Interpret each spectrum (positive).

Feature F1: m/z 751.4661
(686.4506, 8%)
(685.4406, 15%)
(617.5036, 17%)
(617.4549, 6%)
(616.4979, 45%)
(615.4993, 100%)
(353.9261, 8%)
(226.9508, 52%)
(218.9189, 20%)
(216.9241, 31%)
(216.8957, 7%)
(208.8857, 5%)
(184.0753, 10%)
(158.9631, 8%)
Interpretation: The ion is C40H73KO8P+. This ion alone may not settle the call. Confidence 0.92. Observed at 9.9 min.

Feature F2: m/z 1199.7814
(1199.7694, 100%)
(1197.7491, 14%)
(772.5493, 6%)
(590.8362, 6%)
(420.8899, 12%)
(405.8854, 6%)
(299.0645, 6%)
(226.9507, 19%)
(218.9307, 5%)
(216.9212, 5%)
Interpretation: Not annotated. Observed at 9.6 min.

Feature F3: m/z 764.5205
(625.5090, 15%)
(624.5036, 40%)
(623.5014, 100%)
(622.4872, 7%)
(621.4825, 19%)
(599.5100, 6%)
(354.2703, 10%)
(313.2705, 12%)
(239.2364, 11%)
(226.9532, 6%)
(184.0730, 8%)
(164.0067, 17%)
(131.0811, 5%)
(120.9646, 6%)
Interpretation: The ion is C43H75NO8P+. Confidence 0.99. Observed at 12.2 min.
Assigned peaks: 184.0730 C5H15NO4P+; 239.2364 C16H31O+; 313.2705 C19H37O3+; 623.5014 C41H67O4+

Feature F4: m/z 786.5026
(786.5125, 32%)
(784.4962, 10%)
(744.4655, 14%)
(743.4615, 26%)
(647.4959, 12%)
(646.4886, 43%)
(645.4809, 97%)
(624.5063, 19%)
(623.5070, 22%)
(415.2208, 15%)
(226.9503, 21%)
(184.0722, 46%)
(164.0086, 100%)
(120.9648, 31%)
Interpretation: The ion is C43H74NNaO8P+. Likely class: Glycerophospholipids. Confidence 0.98. Observed at 12.2 min.
Assigned peaks: 743.4615 C41H69NaO8P+ (loss of C2H5N)

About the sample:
Source given for the study: animalia
Instrument: maXis
Preparation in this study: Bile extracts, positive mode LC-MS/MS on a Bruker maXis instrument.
Material: bile
Method: positive mode LC-MS/MS, maXis
Title: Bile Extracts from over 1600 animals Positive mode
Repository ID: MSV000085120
